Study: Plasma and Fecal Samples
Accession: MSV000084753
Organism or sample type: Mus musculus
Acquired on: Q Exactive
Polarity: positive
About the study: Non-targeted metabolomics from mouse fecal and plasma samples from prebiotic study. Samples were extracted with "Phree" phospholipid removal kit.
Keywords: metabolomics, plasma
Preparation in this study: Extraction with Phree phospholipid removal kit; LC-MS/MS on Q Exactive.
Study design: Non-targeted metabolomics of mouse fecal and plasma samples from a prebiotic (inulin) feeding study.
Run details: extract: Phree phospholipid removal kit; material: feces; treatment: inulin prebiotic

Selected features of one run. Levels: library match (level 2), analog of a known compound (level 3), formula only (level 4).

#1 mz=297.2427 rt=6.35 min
- ion 79.0549: 9 <C6H7+>
- ion 81.0706: 51 <C6H9+>
- ion 83.0862: 9 <C6H11+>
- ion 91.0547: 6 <C7H7+>
- ion 93.0704: 16 <C7H9+>
- ion 95.0861: 57 <C7H11+>
- ion 97.1017: 10 <C7H13+>
- ion 105.0703: 7 <C8H9+>
- ion 107.0860: 15 <C8H11+>
- ion 109.1016: 37 <C8H13+>
- ion 119.0859: 8 <C9H11+>
- ion 121.1015: 20 <C9H13+>
- ion 123.1172: 20 <C9H15+>
- ion 131.0858: 6 <C10H11+>
- ion 133.1014: 10 <C10H13+>
- ion 135.1170: 17 <C10H15+>
- ion 137.1327: 9 <C10H17+>
- ion 145.1013: 7 <C11H13+>
- ion 147.1171: 11 <C11H15+>
- ion 149.1327: 9 <C11H17+>
- ion 159.1171: 6 <C12H15+>
- ion 161.1326: 10 <C12H17+>
- ion 173.1324: 9
- ion 187.1483: 5
- ion 243.2109: 13 <C18H27+ (loss of 3 H2O)>
- ion 261.2215: 33 <C18H29O+ (loss of 2 H2O)>
- ion 279.2320: 100 <C18H31O2+ (loss of H2O)>
- ion 297.2428: 16 <precursor>
-> Composition C18H33O3+; not identified further. Estimated probability 1.00.

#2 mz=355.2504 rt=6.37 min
- ion 81.0706: 10 <C6H9+>
- ion 93.0705: 8 <C7H9+>
- ion 95.0861: 10 <C7H11+>
- ion 105.0704: 9 <C8H9+>
- ion 107.0860: 9 <C8H11+>
- ion 109.1017: 6 <C8H13+>
- ion 119.0859: 7 <C9H11+>
- ion 121.1015: 7 <C9H13+>
- ion 131.0859: 6 <C10H11+>
- ion 133.1015: 8 <C10H13+>
- ion 135.1170: 6 <C10H15+>
- ion 145.1014: 9 <C11H13+>
- ion 147.1171: 7 <C11H15+>
- ion 149.1327: 4 <C11H17+>
- ion 157.1013: 4 <C12H13+>
- ion 159.1170: 11 <C12H15+>
- ion 161.1328: 6 <C12H17+>
- ion 173.1327: 5 <C13H17+>
- ion 185.1327: 5 <C14H17+>
- ion 187.1482: 4 <C14H19+>
- ion 199.1485: 6
- ion 213.1640: 10
- ion 227.1792: 4
- ion 241.1948: 4
- ion 245.1539: 5
- ion 319.2314: 5
- ion 337.2556: 5
- ion 355.2501: 100 <precursor>
-> C20H34O5, [M+H]+: CC1CCC2(CO)C(C(=O)O)=CCCC2C1(C)CCC(CO)CCO or an isomer (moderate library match). Class: Prenol lipids.

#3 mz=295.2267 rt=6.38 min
- ion 79.0549: 25 <C6H7+>
- ion 81.0706: 39 <C6H9+>
- ion 83.0862: 27 <C6H11+>
- ion 91.0548: 19 <C7H7+>
- ion 93.0705: 37 <C7H9+>
- ion 95.0861: 32 <C7H11+>
- ion 97.1017: 38 <C7H13+>
- ion 99.0810: 44 <C6H11O+>
- ion 105.0704: 21 <C8H9+>
- ion 107.0860: 32 <C8H11+>
- ion 109.1016: 23 <C8H13+>
- ion 111.0808: 20 <C7H11O+>
- ion 119.0859: 18 <C9H11+>
- ion 121.1015: 23 <C9H13+>
- ion 125.0964: 42 <C8H13O+>
- ion 133.1014: 24 <C10H13+>
- ion 135.1170: 20 <C10H15+>
- ion 147.1170: 24 <C11H15+>
- ion 149.1328: 15 <C11H17+>
- ion 151.1119: 46 <C10H15O+>
- ion 161.1326: 25 <C12H17+>
- ion 163.1118: 20 <C11H15O+>
- ion 165.1276: 22 <C11H17O+>
- ion 179.1432: 16 <C12H19O+>
- ion 189.1124: 24
- ion 259.2059: 18 <C18H27O+ (loss of 2 H2O)>
- ion 277.2163: 100 <C18H29O2+ (loss of H2O)>
- ion 295.2269: 43 <precursor>
-> Composition C18H31O3+; not identified further. Estimated probability 1.00.

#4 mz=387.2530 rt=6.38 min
- ion 81.0705: 9 <C6H9+>
- ion 93.0704: 9 <C7H9+>
- ion 95.0861: 12 <C7H11+>
- ion 107.0860: 8 <C8H11+>
- ion 109.1015: 8 <C8H13+>
- ion 145.1014: 12 <C11H13+>
- ion 147.1170: 10 <C11H15+>
- ion 157.1013: 7 <C12H13+>
- ion 159.1170: 16 <C12H15+>
- ion 183.1170: 8 <C14H15+>
- ion 185.1327: 10 <C14H17+>
- ion 195.1170: 19 <C15H15+>
- ion 197.1327: 18 <C15H17+>
- ion 199.1485: 10 <C15H19+>
- ion 209.1326: 15 <C16H17+>
- ion 211.1484: 11 <C16H19+>
- ion 223.1482: 14 <C17H19+>
- ion 225.1276: 8 <C16H17O+>
- ion 243.1381: 19 <C16H19O2+>
- ion 269.1537: 11 <C18H21O2+>
- ion 305.2265: 53 <C23H29+ (loss of CH6O4)>
- ion 309.1849: 9 <C21H25O2+ (loss of C3H10O2)>
- ion 315.2116: 8 <C24H27+ (loss of H8O4)>
- ion 323.2371: 45 <C23H31O+ (loss of CH2O2 + H2O)>
- ion 333.2214: 33 <C24H29O+ (loss of 3 H2O)>
- ion 351.2321: 100 <C24H31O2+ (loss of 2 H2O)>
- ion 369.2425: 74 <C24H33O3+ (loss of H2O)>
- ion 387.2532: 46 <precursor>
-> Composition C24H35O4+; not identified further. Class: Steroids and steroid derivatives. Estimated probability 1.00.

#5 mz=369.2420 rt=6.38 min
- ion 81.0706: 7 <C6H9+>
- ion 93.0705: 7 <C7H9+>
- ion 95.0861: 9 <C7H11+>
- ion 105.0704: 6 <C8H9+>
- ion 107.0861: 7 <C8H11+>
- ion 109.1016: 5 <C8H13+>
- ion 119.0859: 5 <C9H11+>
- ion 121.1016: 6 <C9H13+>
- ion 133.1014: 5 <C10H13+>
- ion 145.1014: 6 <C11H13+>
- ion 147.1169: 8 <C11H15+>
- ion 157.1013: 6 <C12H13+>
- ion 159.1170: 9 <C12H15+>
- ion 161.1327: 4 <C12H17+>
- ion 185.1327: 8 <C14H17+>
- ion 195.1170: 8 <C15H15+>
- ion 197.1329: 8 <C15H17+>
- ion 199.1484: 5 <C15H19+>
- ion 209.1329: 8 <C16H17+>
- ion 211.1485: 8 <C16H19+>
- ion 223.1486: 6 <C17H19+>
- ion 243.1382: 7 <C16H19O2+>
- ion 277.2176: 6 <C18H29O2+ (loss of C6H4O)>
- ion 305.2267: 41 <C23H29+ (loss of CH2O2 + H2O)>
- ion 323.2373: 36 <C23H31O+ (loss of CH2O2)>
- ion 333.2219: 17 <C24H29O+ (loss of 2 H2O)>
- ion 351.2327: 82 <C24H31O2+ (loss of H2O)>
- ion 369.2435: 100 <precursor>
-> Composition C24H33O3+; not identified further. Class: Steroids and steroid derivatives. May be an in-source fragment. Estimated probability 1.00. May be an in-source fragment of 4.

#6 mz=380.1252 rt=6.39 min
- ion 206.0839: 4
- ion 263.0817: 100 <C16H11N2O2+>
- ion 281.0923: 50 <C16H13N2O3+ (loss of C4H5NO2)>
- ion 309.0871: 75 <C17H13N2O4+ (loss of C3H5NO)>
- ion 362.1140: 4 <C20H16N3O4+ (loss of H2O)>
- ion 380.1246: 50 <precursor>
-> Ion C20H18N3O5+, likely [M+H]+ of C20H17N3O5; structure open. Estimated probability 0.99.
Structure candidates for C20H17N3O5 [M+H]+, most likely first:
CC(NC(=O)c1cc2c([nH]c3ccccc32)c(-c2ccc(CO)o2)n1)C(=O)O (in silico), p=20%
something else, p=80%

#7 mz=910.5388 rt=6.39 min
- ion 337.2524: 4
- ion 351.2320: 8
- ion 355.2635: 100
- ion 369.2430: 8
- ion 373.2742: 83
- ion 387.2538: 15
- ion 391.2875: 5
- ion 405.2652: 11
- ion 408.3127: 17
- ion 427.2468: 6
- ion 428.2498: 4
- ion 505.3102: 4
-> Not annotated.

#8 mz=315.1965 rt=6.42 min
- ion 81.0705: 6 <C6H9+>
- ion 95.0861: 7 <C7H11+>
- ion 145.1015: 6 <C11H13+>
- ion 175.1119: 10 <C12H15O+>
- ion 189.1276: 5 <C13H17O+>
- ion 195.1170: 24 <C15H15+>
- ion 209.1327: 6 <C16H17+>
- ion 213.1277: 7 <C15H17O+>
- ion 223.1484: 6 <C17H19+ (loss of C3H8O3)>
- ion 251.1797: 52 <C19H23+ (loss of CH2O2 + H2O)>
- ion 269.1902: 100 <C19H25O+ (loss of CH2O2)>
- ion 297.1861: 17 <C20H25O2+ (loss of H2O)>
- ion 315.1956: 30 <precursor>
-> Composition C20H27O3+; not identified further. Class: Prenol lipids. Estimated probability 1.00.

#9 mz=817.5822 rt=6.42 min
- ion 107.0860: 5 <C8H11+>
- ion 133.1014: 4 <C10H13+>
- ion 147.1170: 5 <C11H15+>
- ion 159.1170: 6 <C12H15+>
- ion 161.1327: 4 <C12H17+>
- ion 211.1484: 4 <C16H19+>
- ion 213.1639: 5 <C16H21+>
- ion 247.1693: 10 <C16H23O2+>
- ion 261.1851: 11 <C17H25O2+>
- ion 337.2528: 6 <C24H33O+>
- ion 355.2633: 59 <C24H35O2+>
- ion 373.2739: 100 <C24H37O3+>
-> Composition C48H81O10+; not identified further. Class: Steroids and steroid derivatives. Estimated probability 1.00.
Structure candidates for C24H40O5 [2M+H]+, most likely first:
cholic acid, CC(CCC(=O)O)C1CCC2C3C(O)CC4CC(O)CCC4(C)C3CC(O)C12C, p=30%
something else, p=70%

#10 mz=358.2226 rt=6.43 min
- ion 83.0862: 6 <C6H11+>
- ion 97.1017: 19 <C7H13+>
- ion 107.0860: 9 <C8H11+>
- ion 125.0964: 26 <C8H13O+>
- ion 128.1073: 68 <C7H14NO+>
- ion 135.0807: 6 <C9H11O+>
- ion 142.1228: 11 <C8H16NO+>
- ion 152.1071: 14 <C9H14NO+>
- ion 153.0911: 18 <C9H13O2+>
- ion 170.1177: 39 <C9H16NO2+>
- ion 180.1384: 5 <C11H18NO+>
- ion 188.1283: 79 <C9H18NO3+>
- ion 189.1123: 11 <C9H17O4+>
- ion 224.1281: 6 <C12H18NO3+>
- ion 238.1439: 10 <C13H20NO3+>
- ion 276.1961: 22 <C17H26NO2+ (loss of CH6O4)>
- ion 280.1906: 7 <C16H26NO3+ (loss of C2H6O3)>
- ion 294.2066: 76 <C17H28NO3+ (loss of CH2O2 + H2O)>
- ion 322.2015: 55 <C18H28NO4+ (loss of 2 H2O)>
- ion 340.2120: 100 <C18H30NO5+ (loss of H2O)>
- ion 358.2190: 6
-> Composition C18H32NO6+; not identified further. Estimated probability 0.99.

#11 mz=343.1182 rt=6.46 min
- ion 133.1014: 6 <C10H13+>
- ion 137.0600: 30 <C8H9O2+>
- ion 173.0602: 7 <C11H9O2+>
- ion 175.0756: 12 <C11H11O2+>
- ion 201.0548: 37 <C12H9O3+>
- ion 205.0651: 18 <C15H9O+>
- ion 222.0675: 7
- ion 233.0599: 33 <C16H9O2+>
- ion 234.0674: 6
- ion 237.0912: 34 <C16H13O2+>
- ion 247.0756: 7 <C17H11O2+ (loss of C2H8O4)>
- ion 250.0627: 19 <C16H10O3+•>
- ion 251.0708: 6 <C16H11O3+ (loss of C3H8O3)>
- ion 261.0549: 7 <C17H9O3+ (loss of C2H10O3)>
- ion 264.0782: 10 <C17H12O3+•>
- ion 265.0861: 100 <C17H13O3+ (loss of C2H6O3)>
- ion 266.0940: 6
- ion 269.1903: 16
- ion 278.0576: 15 <C17H10O4+•>
- ion 279.1016: 8 <C18H15O3+ (loss of CH2O2 + H2O)>
- ion 282.0887: 8
- ion 283.0969: 7 <C17H15O4+ (loss of C2H4O2)>
- ion 292.0732: 31 <C18H12O4+•>
- ion 293.0811: 82 <C18H13O4+ (loss of CH6O2)>
- ion 297.1123: 25 <C18H17O4+ (loss of CH2O2)>
- ion 307.0967: 98 <C19H15O4+ (loss of 2 H2O)>
- ion 310.0838: 16 <C18H14O5+•>
- ion 325.1075: 85 <C19H17O5+ (loss of H2O)>
-> Composition C19H19O6+; not identified further. Estimated probability 1.00.

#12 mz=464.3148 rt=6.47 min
- ion 81.0705: 2 <C6H9+>
- ion 83.0611: 4 <C4H7N2+>
- ion 93.0455: 2 <C5H5N2+>
- ion 95.0610: 8 <C5H7N2+>
- ion 95.0861: 2 <C7H11+>
- ion 110.0718: 42 <C5H8N3+>
- ion 112.0874: 4 <C5H10N3+>
- ion 152.0569: 2
- ion 156.0770: 14 <C6H10N3O2+>
- ion 277.2167: 4 <C18H29O2+>
- ion 418.3068: 24 <C24H40N3O3+ (loss of CH2O2)>
- ion 420.3227: 3 <C24H42N3O3+ (loss of CO2)>
- ion 446.3016: 3 <C25H40N3O4+ (loss of H2O)>
- ion 464.3127: 100 <precursor>
-> Composition C25H42N3O5+; not identified further. Class: Carboxylic acids and derivatives. Estimated probability 0.98.

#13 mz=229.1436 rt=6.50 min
- ion 81.0705: 5 <C6H9+>
- ion 91.0548: 15 <C7H7+>
- ion 93.0704: 4 <C7H9+>
- ion 105.0703: 9 <C8H9+>
- ion 107.0859: 8 <C8H11+>
- ion 109.1016: 16 <C8H13+>
- ion 119.0858: 5 <C9H11+>
- ion 123.1171: 5 <C9H15+>
- ion 133.1013: 90 <C10H13+ (loss of C2H8O4)>
- ion 143.0856: 5 <C11H11+ (loss of CH10O4)>
- ion 147.1169: 6 <C11H15+ (loss of CH6O4)>
- ion 151.1118: 46 <C10H15O+ (loss of C2H6O3)>
- ion 161.0961: 22 <C11H13O+ (loss of CH8O3)>
- ion 179.1067: 25 <C11H15O2+ (loss of CH6O2)>
- ion 197.1172: 9 <C11H17O3+ (loss of CH4O)>
- ion 215.1279: 100 <C11H19O4+ (loss of CH2)>
- ion 229.1431: 8 <precursor>
-> Ion C12H21O4+, likely [M+H]+ of C12H20O4; structure open. Estimated probability 0.99.

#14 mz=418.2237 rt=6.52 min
- ion 88.0400: 5 <C3H6NO2+>
- ion 106.0504: 24 <C3H8NO3+>
- ion 118.0503: 11 <C4H8NO3+>
- ion 131.0858: 16 <C10H11+>
- ion 133.1014: 13 <C10H13+>
- ion 157.1014: 4 <C12H13+>
- ion 239.1796: 9 <C18H23+>
- ion 285.1851: 100 <C19H25O2+>
- ion 290.1390: 8 <C16H20NO4+>
- ion 372.2173: 10 <C22H30NO4+ (loss of CH2O2)>
- ion 418.2215: 10 <precursor>
-> Composition C23H32NO6+; not identified further. Class: Prenol lipids. Estimated probability 0.98.

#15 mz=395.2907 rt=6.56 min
- ion 81.0706: 12 <C6H9+>
- ion 87.0923: 60 <C4H11N2+>
- ion 88.0763: 19 <C4H10NO+>
- ion 95.0861: 5 <C7H11+>
- ion 109.1016: 6 <C8H13+>
- ion 123.1171: 5 <C9H15+>
- ion 147.0806: 11 <C10H11O+>
- ion 151.0756: 8 <C9H11O2+>
- ion 157.1014: 4 <C12H13+>
- ion 161.0963: 4 <C11H13O+>
- ion 163.0755: 10 <C10H11O2+>
- ion 171.1170: 4 <C13H15+>
- ion 175.0757: 10 <C11H11O2+>
- ion 175.1119: 6 <C12H15O+>
- ion 180.1020: 5 <C10H14NO2+>
- ion 203.1069: 5 <C13H15O2+>
- ion 227.1794: 7
- ion 245.1902: 18 <C17H25O+>
- ion 247.2057: 5 <C17H27O+>
- ion 255.1746: 7
- ion 273.1851: 11
- ion 330.2431: 42 <C21H32NO2+ (loss of CH7NO2)>
- ion 359.2697: 71 <C22H35N2O2+ (loss of 2 H2O)>
- ion 360.2535: 14 <C22H34NO3+ (loss of H2O + NH3)>
- ion 377.2801: 100 <C22H37N2O3+ (loss of H2O)>
- ion 395.2895: 39 <precursor>
-> Ion C22H39N2O4+, likely [M+H]+ of C22H38N2O4; structure open. Estimated probability 0.80.

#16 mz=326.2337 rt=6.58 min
- ion 79.0549: 5 <C6H7+>
- ion 81.0706: 7 <C6H9+>
- ion 83.0498: 6 <C5H7O+>
- ion 86.0971: 100 <C5H12N+>
- ion 91.0548: 5 <C7H7+>
- ion 93.0705: 12 <C7H9+>
- ion 95.0862: 6 <C7H11+>
- ion 107.0861: 10 <C8H11+>
- ion 119.0858: 5 <C9H11+>
- ion 121.1015: 5 <C9H13+>
- ion 128.1073: 8 <C7H14NO+>
- ion 131.0859: 4 <C10H11+>
- ion 132.1022: 84 <C6H14NO2+>
- ion 133.1015: 16 <C10H13+>
- ion 135.1171: 19 <C10H15+>
- ion 149.1328: 13 <C11H17+>
- ion 151.1120: 5 <C10H15O+>
- ion 153.1276: 5 <C10H17O+>
- ion 159.1171: 7 <C12H15+>
- ion 177.1277: 17 <C12H17O+>
- ion 227.0818: 37
- ion 255.0766: 40
- ion 262.2166: 13 <C17H28NO+ (loss of CH2O2 + H2O)>
- ion 280.2273: 7 <C17H30NO2+ (loss of CH2O2)>
- ion 290.2118: 11 <C18H28NO2+ (loss of 2 H2O)>
- ion 308.2224: 25 <C18H30NO3+ (loss of H2O)>
- ion 326.2329: 14 <precursor>
-> Composition C18H32NO4+; not identified further. Class: Carboxylic acids and derivatives. Estimated probability 1.00.
Structure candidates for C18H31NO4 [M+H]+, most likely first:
N-<9,10-dihydrojasmonoyl>-(S)-isoleucine, CCCCCC1C(=O)CCC1CC(=O)NC(C(=O)O)C(C)CC, p=21%
something else, p=79%

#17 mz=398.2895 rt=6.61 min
- ion 253.1953: 36 <C19H25+>
- ion 309.2212: 6 <C22H29O+ (loss of H11NO4)>
- ion 327.2322: 100 <C22H31O2+ (loss of H9NO3)>
- ion 345.2427: 35 <C22H33O3+ (loss of 2 H2O + NH3)>
- ion 363.2528: 4 <C22H35O4+ (loss of H2O + NH3)>
-> Ion C22H40NO5+, likely [M+NH4]+ of C22H36O5; structure open. Class: Steroids and steroid derivatives. Estimated probability 0.97.
Structure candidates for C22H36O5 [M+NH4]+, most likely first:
Bisnorcholic acid, CC(C(=O)O)C1CCC2C3C(O)CC4CC(O)CCC4(C)C3CC(O)C12C, p=40%
Dinoravicholic acid, CC(C(=O)O)C1C(O)CC2C3C(O)CC4CC(O)CCC4(C)C3CCC21C, p=8%
Dinorhyocholic acid, CC(C(=O)O)C1CCC2C3C(O)C(O)C4CC(O)CCC4(C)C3CCC12C, p=5%
something else, p=47%

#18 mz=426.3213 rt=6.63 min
- ion 95.0861: 4 <C7H11+>
- ion 105.0703: 4 <C8H9+>
- ion 107.0859: 5 <C8H11+>
- ion 119.0858: 5 <C9H11+>
- ion 121.1015: 5 <C9H13+>
- ion 133.1013: 5 <C10H13+>
- ion 135.1170: 4 <C10H15+>
- ion 145.1013: 6 <C11H13+>
- ion 147.1169: 8 <C11H15+>
- ion 159.1169: 12 <C12H15+>
- ion 161.1326: 10 <C12H17+>
- ion 173.1324: 5 <C13H17+>
- ion 175.1483: 4 <C13H19+>
- ion 199.1483: 5 <C15H19+>
- ion 211.1484: 5 <C16H19+>
- ion 213.1638: 7 <C16H21+>
- ion 247.1693: 7
- ion 319.2419: 8
- ion 337.2527: 23 <C24H33O+ (loss of H11NO4)>
- ion 355.2632: 100 <C24H35O2+ (loss of H9NO3)>
- ion 373.2737: 58 <C24H37O3+ (loss of 2 H2O + NH3)>
-> Putatively cholic acid (C24H40O5, [M+NH4]+): C1(O)CC2C(C(O)CC3CC(O)CCC32C)C2CCC(C(C)CCC(=O)O)C12C. Belongs to Lipids and lipid-like molecules / Steroids and steroid derivatives.

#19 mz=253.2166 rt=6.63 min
- ion 79.0550: 20 <C6H7+>
- ion 81.0706: 90 <C6H9+>
- ion 83.0863: 87 <C6H11+>
- ion 91.0548: 21 <C7H7+>
- ion 93.0705: 39 <C7H9+>
- ion 95.0862: 98 <C7H11+>
- ion 97.0655: 19 <C6H9O+>
- ion 97.1018: 100 <C7H13+>
- ion 99.0810: 18 <C6H11O+>
- ion 105.0705: 26 <C8H9+>
- ion 107.0861: 36 <C8H11+>
- ion 109.1017: 53 <C8H13+>
- ion 111.1173: 37 <C8H15+>
- ion 119.0860: 34 <C9H11+>
- ion 121.1016: 71 <C9H13+>
- ion 123.1172: 31 <C9H15+>
- ion 133.1015: 54 <C10H13+>
- ion 135.1171: 69 <C10H15+>
- ion 137.1327: 19 <C10H17+>
- ion 139.1120: 19 <C9H15O+>
- ion 147.1171: 50
- ion 151.1120: 20 <C10H15O+>
- ion 161.1327: 43
- ion 165.1277: 19 <C11H17O+ (loss of C5H12O)>
- ion 175.1485: 20 <C13H19+ (loss of C3H10O2)>
- ion 217.1953: 86 <C16H25+ (loss of 2 H2O)>
- ion 235.2059: 57 <C16H27O+ (loss of H2O)>
- ion 253.2169: 54 <precursor>
-> Composition C16H29O2+; not identified further. Class: Fatty Acyls. Estimated probability 1.00.

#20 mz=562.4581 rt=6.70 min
- ion 100.0762: 7 <C5H10NO+>
- ion 112.0761: 3 <C6H10NO+>
- ion 114.0917: 2 <C6H12NO+>
- ion 170.1651: 1 <C9H20N3+>
- ion 171.1493: 5 <C9H19N2O+>
- ion 188.1759: 3 <C9H22N3O+>
- ion 232.1546: 1 <C11H22NO4+>
- ion 321.2577: 1
- ion 396.3263: 8
- ion 414.3369: 14 <C27H44NO2+>
- ion 432.3473: 4 <C27H46NO3+>
- ion 509.4109: 1 <C33H53N2O2+ (loss of 2 H2O + NH3)>
- ion 526.4372: 12 <C33H56N3O2+ (loss of 2 H2O)>
- ion 527.4218: 2 <C33H55N2O3+ (loss of H2O + NH3)>
- ion 544.4479: 25 <C33H58N3O3+ (loss of H2O)>
- ion 562.4586: 100 <precursor>
-> Ion C33H60N3O4+, likely [M+H]+ of C33H59N3O4; structure open. Class: Steroids and steroid derivatives. Estimated probability 0.98.
Structure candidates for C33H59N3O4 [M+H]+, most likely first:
CC(=O)NCCCCNCCCNC(=O)CCC(C)C1CCC2C3CCC4CC(O)CCC4(C)C3CC(O)C12C, p=30%
CC(=O)NCCCCNCCCNC(=O)CCC(C)C1CCC2C3CC(O)C4CC(O)CCC4(C)C3CCC12C, p=13%
N-acetyl-spermidine-CDCA, CC(=O)NCCCCNCCCNC(=O)CCC(C)C1CCC2C3C(O)CC4CC(O)CCC4(C)C3CCC12C, p=12%
something else, p=45%

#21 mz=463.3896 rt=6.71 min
- ion 89.1080: 3 <C4H13N2+>
- ion 126.0915: 2 <C7H12NO+>
- ion 128.1072: 2 <C7H14NO+>
- ion 136.0620: 2
- ion 295.2423: 2
- ion 321.2577: 3
- ion 339.2679: 2
- ion 410.3420: 23 <C28H44NO+ (loss of 2 H2O + NH3)>
- ion 417.3117: 2
- ion 427.3687: 44 <C28H47N2O+ (loss of 2 H2O)>
- ion 428.3525: 8 <C28H46NO2+ (loss of H2O + NH3)>
- ion 445.3794: 47 <C28H49N2O2+ (loss of H2O)>
- ion 463.3892: 100 <precursor>
-> Ion C28H51N2O3+, likely [M+H]+ of C28H50N2O3; structure open. Class: Steroids and steroid derivatives. Estimated probability 0.93.

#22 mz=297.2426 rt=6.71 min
- ion 79.0549: 11 <C6H7+>
- ion 81.0706: 76 <C6H9+>
- ion 83.0862: 14 <C6H11+>
- ion 85.1019: 37 <C6H13+>
- ion 91.0548: 10 <C7H7+>
- ion 93.0705: 22 <C7H9+>
- ion 95.0861: 72 <C7H11+>
- ion 97.1017: 13 <C7H13+>
- ion 99.0810: 14 <C6H11O+>
- ion 107.0860: 20 <C8H11+>
- ion 109.1017: 36 <C8H13+>
- ion 113.0965: 50 <C7H13O+>
- ion 121.1015: 24 <C9H13+>
- ion 123.1172: 28 <C9H15+>
- ion 131.0858: 11 <C10H11+>
- ion 133.1014: 27 <C10H13+>
- ion 135.1170: 17 <C10H15+>
- ion 137.1327: 16 <C10H17+>
- ion 145.1013: 24 <C11H13+>
- ion 147.1170: 17 <C11H15+>
- ion 149.1327: 24 <C11H17+>
- ion 151.1120: 10 <C10H15O+>
- ion 173.1326: 12
- ion 243.2110: 17 <C18H27+ (loss of 3 H2O)>
- ion 251.1798: 11
- ion 261.2216: 31 <C18H29O+ (loss of 2 H2O)>
- ion 279.2321: 100 <C18H31O2+ (loss of H2O)>
- ion 297.2401: 11 <precursor>
-> Composition C18H33O3+; not identified further. Estimated probability 1.00.
